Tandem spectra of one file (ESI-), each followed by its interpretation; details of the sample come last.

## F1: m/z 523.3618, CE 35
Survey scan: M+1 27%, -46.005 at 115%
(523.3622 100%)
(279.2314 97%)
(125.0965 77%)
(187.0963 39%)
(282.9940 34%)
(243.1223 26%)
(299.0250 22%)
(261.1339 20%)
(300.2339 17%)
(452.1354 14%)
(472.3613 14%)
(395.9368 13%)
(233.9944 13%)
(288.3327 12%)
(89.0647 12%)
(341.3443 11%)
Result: The ion is C30H51O7-. Class: Glycerolipids. Observed at 2.4 min.
Fragment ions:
m/z 125.0965 C8H13O-
m/z 187.0963 C9H15O4-
m/z 243.1223 C12H19O5-
m/z 261.1339 C12H21O6-
m/z 279.2314 C18H31O2-
m/z 341.3443 C22H45O2- loss of C8H6O5
m/z 523.3622 C30H51O7- (precursor)

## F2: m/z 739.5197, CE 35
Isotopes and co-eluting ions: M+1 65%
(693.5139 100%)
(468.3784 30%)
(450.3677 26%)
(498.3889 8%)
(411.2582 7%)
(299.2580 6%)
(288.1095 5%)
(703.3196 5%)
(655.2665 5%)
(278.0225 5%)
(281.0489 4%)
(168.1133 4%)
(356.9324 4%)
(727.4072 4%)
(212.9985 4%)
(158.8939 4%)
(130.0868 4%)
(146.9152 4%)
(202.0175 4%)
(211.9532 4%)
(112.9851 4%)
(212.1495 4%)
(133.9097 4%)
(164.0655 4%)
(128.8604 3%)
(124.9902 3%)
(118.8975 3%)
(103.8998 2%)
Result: The ion is C39H71N4O9-. Class: Peptidomimetics. Observed at 2.2 min.
Fragment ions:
m/z 130.0868 C6H12NO2-
m/z 168.1133 C8H14N3O-
m/z 212.9985 C3H5N2O9-
m/z 288.1095 C12H18NO7-
m/z 299.2580 C18H35O3-
m/z 450.3677 C26H48N3O3-
m/z 693.5139 C38H69N4O7- loss of CH2O2

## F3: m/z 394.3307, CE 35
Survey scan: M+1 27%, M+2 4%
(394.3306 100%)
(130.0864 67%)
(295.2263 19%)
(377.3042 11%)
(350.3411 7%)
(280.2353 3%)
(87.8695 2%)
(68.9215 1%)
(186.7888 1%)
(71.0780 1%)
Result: Ion C24H44NO3-, likely [M-H]- of C24H45NO3; structure open. Class: Carboxylic acids and derivatives. Observed at 2.4 min.
Fragment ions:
m/z 130.0864 C6H12NO2-
m/z 295.2263 C18H31O3- loss of C6H13N
m/z 350.3411 C23H44NO- loss of CO2
m/z 377.3042 C24H41O3- loss of NH3
m/z 394.3306 C24H44NO3- (precursor)

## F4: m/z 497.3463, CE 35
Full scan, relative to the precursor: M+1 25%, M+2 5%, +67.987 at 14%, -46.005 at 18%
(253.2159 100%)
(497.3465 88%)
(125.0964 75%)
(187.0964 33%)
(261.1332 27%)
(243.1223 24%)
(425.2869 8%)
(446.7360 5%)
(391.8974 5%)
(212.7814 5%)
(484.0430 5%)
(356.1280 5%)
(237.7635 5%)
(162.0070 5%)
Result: The ion is C28H49O7-. Class: Glycerolipids. Observed at 2.3 min.
Fragment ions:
m/z 125.0964 C8H13O-
m/z 187.0964 C9H15O4-
m/z 243.1223 C12H19O5-
m/z 253.2159 C16H29O2-
m/z 261.1332 C12H21O6-
m/z 425.2869 C24H41O6- loss of C4H8O
m/z 497.3465 C28H49O7- (precursor)

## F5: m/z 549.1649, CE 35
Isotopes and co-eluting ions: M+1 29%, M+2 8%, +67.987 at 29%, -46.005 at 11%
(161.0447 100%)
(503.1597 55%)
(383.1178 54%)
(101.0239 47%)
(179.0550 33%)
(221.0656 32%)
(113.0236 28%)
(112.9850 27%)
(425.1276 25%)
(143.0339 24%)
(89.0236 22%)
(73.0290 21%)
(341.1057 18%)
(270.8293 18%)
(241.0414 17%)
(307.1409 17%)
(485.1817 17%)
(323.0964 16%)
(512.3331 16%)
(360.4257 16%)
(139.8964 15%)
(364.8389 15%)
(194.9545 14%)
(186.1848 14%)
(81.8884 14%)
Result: The ion is C19H33O18-. Observed at 1.6 min.
Fragment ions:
m/z 73.0290 C3H5O2-
m/z 89.0236 C3H5O3-
m/z 101.0239 C4H5O3-
m/z 113.0236 C5H5O3-
m/z 143.0339 C6H7O4-
m/z 161.0447 C6H9O5-
m/z 179.0550 C6H11O6-
m/z 221.0656 C8H13O7-
m/z 307.1409 C13H23O8-
m/z 323.0964 C12H19O10-
m/z 341.1057 C12H21O11-
m/z 383.1178 C14H23O12- loss of C5H10O6
m/z 425.1276 C16H25O13- loss of C3H8O5
m/z 503.1597 C18H31O16- loss of CH2O2

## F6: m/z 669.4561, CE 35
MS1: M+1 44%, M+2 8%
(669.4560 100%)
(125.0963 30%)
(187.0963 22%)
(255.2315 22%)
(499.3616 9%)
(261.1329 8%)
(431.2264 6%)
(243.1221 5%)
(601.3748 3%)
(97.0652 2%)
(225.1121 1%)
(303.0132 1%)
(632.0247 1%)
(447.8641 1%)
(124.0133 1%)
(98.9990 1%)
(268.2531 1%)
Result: The ion is C37H65O10-. Class: Glycerolipids. Observed at 2.4 min.
Fragment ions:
m/z 97.0652 C6H9O-
m/z 125.0963 C8H13O-
m/z 187.0963 C9H15O4-
m/z 225.1121 C12H17O4-
m/z 243.1221 C12H19O5-
m/z 255.2315 C16H31O2-
m/z 261.1329 C12H21O6-
m/z 431.2264 C21H35O9-
m/z 499.3616 C28H51O7- loss of C9H14O3
m/z 669.4560 C37H65O10- (precursor)

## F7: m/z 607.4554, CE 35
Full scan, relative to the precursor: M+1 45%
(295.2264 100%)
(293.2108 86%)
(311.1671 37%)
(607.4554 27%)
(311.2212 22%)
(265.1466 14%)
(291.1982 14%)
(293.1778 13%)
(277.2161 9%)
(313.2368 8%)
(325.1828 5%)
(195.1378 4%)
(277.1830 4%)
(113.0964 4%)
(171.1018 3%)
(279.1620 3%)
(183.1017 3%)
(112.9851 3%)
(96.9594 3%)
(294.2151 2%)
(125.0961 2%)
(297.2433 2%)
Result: The ion is C36H63O7-. Observed at 1.9 min.
Fragment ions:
m/z 195.1378 C12H19O2-
m/z 277.2161 C18H29O2-
m/z 291.1982 C18H27O3-
m/z 293.2108 C18H29O3-
m/z 295.2264 C18H31O3-
m/z 311.1671 C20H23O3-
m/z 311.2212 C18H31O4-
m/z 313.2368 C18H33O4-
m/z 325.1828 C21H25O3-
m/z 607.4554 C36H63O7- (precursor)

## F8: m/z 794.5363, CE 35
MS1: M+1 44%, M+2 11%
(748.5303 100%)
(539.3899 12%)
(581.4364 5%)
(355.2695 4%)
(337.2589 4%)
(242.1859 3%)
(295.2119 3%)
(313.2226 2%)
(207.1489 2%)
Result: The ion is C40H72N7O9-. Class: Carboxylic acids and derivatives. Observed at 2.1 min.
Fragment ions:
m/z 748.5303 C39H70N7O7- loss of CH2O2

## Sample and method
Instrument: Obitrap ID-X Tribrid
This injection: method: HILIC, negative ESI, metabolomics; run type: pooled QC; material: Bone
Project: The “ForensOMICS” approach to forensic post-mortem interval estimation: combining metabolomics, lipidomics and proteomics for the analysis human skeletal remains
